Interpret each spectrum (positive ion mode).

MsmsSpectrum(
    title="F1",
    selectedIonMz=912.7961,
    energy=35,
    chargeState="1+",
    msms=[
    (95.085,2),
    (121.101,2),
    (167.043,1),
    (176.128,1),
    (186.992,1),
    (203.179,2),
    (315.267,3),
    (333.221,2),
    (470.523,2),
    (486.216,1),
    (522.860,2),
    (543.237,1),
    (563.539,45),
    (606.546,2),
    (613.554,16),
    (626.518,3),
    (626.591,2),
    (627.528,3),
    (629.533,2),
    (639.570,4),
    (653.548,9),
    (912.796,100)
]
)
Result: Ion formula C56H107NNaO6+; adduct and structure open. Another ion of the same compound would help confirm this. Estimated probability 0.96. Elutes at 13.3 min.
Peaks:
  m/z 95.085 C7H11+
  m/z 121.101 C9H13+
  m/z 315.267 C22H35O+
  m/z 563.539 C37H71O3+
  m/z 613.554 C41H73O3+
  m/z 627.528 C39H72NaO4+
  m/z 653.548 C41H74NaO4+
  m/z 912.796 precursor

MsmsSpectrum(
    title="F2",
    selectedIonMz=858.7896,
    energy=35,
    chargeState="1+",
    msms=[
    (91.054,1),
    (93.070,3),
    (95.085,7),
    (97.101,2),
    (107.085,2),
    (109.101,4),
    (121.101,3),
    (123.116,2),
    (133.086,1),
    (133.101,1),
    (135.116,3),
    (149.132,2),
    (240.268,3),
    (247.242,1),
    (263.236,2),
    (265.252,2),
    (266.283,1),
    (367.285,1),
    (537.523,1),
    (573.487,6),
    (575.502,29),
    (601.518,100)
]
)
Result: Ion C55H104NO5+, likely [M+NH4]+ of C55H100O5; structure open. Estimated probability 0.93. Elutes at 13.0 min.
Peaks:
  m/z 95.085 C7H11+
  m/z 109.101 C8H13+
  m/z 573.487 C37H65O4+
  m/z 575.502 C37H67O4+
  m/z 601.518 C39H69O4+

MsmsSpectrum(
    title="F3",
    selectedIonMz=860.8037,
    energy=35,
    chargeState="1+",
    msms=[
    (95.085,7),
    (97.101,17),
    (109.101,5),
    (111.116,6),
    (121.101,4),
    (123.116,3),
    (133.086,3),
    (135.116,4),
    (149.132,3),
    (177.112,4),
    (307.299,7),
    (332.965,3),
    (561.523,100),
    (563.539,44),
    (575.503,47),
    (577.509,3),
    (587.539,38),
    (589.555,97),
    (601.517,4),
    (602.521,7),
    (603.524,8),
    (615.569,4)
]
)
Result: Best ion formula, uncertain: C55H106NO5+. Elutes at 13.1 min.
Peaks:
  m/z 95.085 C7H11+
  m/z 97.101 C7H13+
  m/z 109.101 C8H13+
  m/z 111.116 C8H15+
  m/z 121.101 C9H13+
  m/z 135.116 C10H15+
  m/z 307.299 C21H39O+
  m/z 561.523 C37H69O3+
  m/z 563.539 C37H71O3+
  m/z 575.503 C37H67O4+
  m/z 587.539 C39H71O3+
  m/z 589.555 C39H73O3+

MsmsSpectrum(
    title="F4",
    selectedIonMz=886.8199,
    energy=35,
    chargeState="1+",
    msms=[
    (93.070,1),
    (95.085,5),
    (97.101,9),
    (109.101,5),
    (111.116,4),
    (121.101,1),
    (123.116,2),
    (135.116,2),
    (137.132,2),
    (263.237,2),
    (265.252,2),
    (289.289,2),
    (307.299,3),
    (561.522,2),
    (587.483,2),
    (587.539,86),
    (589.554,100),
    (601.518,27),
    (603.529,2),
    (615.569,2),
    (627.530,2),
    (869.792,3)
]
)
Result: Best ion formula, uncertain: C57H108NO5+. Elutes at 13.2 min.
Peaks:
  m/z 95.085 C7H11+
  m/z 97.101 C7H13+
  m/z 109.101 C8H13+
  m/z 587.539 C39H71O3+
  m/z 589.554 C39H73O3+
  m/z 601.518 C39H69O4+

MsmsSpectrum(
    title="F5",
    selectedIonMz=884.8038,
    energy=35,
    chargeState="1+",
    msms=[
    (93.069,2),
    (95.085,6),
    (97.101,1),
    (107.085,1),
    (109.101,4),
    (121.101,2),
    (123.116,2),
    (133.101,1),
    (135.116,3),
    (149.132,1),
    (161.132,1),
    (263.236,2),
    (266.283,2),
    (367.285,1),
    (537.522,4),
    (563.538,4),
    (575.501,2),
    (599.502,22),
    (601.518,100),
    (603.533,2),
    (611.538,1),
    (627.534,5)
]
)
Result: Ion C57H106NO5+, likely [M+NH4]+ of C57H102O5; structure open. Estimated probability 0.90. Elutes at 13.1 min.
Peaks:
  m/z 95.085 C7H11+
  m/z 537.522 C35H69O3+
  m/z 599.502 C39H67O4+
  m/z 601.518 C39H69O4+
  m/z 627.534 C41H71O4+

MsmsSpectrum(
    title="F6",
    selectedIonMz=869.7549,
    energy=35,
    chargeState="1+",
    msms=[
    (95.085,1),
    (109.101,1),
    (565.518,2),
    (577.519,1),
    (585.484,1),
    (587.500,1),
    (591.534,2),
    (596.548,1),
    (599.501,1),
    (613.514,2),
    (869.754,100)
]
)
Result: Ion C54H102NaO6+, likely [M+Na]+ of C54H102O6; structure open. Likely class: Glycerolipids. Estimated probability 0.98. Elutes at 13.2 min.
Peaks:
  m/z 95.085 C7H11+
  m/z 109.101 C8H13+
  m/z 565.518 C36H69O4+
  m/z 577.519 C37H69O4+
  m/z 585.484 C36H66NaO4+
  m/z 591.534 C38H71O4+
  m/z 599.501 C37H68NaO4+
  m/z 613.514 C38H70NaO4+
  m/z 869.754 precursor

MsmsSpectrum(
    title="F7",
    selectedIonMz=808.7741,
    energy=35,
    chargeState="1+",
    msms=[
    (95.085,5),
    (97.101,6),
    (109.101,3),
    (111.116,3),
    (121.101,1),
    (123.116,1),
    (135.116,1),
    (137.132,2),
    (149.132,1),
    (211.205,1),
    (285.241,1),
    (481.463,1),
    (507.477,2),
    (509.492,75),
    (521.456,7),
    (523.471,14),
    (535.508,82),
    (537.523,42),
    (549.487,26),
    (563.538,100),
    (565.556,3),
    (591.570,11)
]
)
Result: Ion C51H102NO5+, likely [M+NH4]+ of C51H98O5; structure open. Likely class: Glycerolipids. Estimated probability 0.97. Elutes at 13.2 min.
Peaks:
  m/z 95.085 C7H11+
  m/z 97.101 C7H13+
  m/z 509.492 C33H65O3+
  m/z 523.471 C33H63O4+
  m/z 535.508 C35H67O3+
  m/z 537.523 C35H69O3+
  m/z 563.538 C37H71O3+
  m/z 591.570 C39H75O3+

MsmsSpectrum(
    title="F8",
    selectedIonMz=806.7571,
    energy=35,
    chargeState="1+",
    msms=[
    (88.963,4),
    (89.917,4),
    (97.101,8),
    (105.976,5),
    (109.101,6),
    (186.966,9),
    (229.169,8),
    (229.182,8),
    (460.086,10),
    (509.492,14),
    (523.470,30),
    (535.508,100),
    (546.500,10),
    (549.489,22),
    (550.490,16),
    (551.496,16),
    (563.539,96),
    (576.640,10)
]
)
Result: Ion C51H100NO5+, likely [M+NH4]+ of C51H96O5; structure open. Estimated probability 1.00. Elutes at 13.1 min.
Peaks:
  m/z 97.101 C7H13+
  m/z 109.101 C8H13+
  m/z 509.492 C33H65O3+
  m/z 523.470 C33H63O4+
  m/z 535.508 C35H67O3+
  m/z 563.539 C37H71O3+

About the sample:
Mass spectrometer: Obitrap ID-X Tribrid
This injection: method: reversed-phase C18, positive ESI, lipidomics; run type: pooled QC; material: Bone
Dataset: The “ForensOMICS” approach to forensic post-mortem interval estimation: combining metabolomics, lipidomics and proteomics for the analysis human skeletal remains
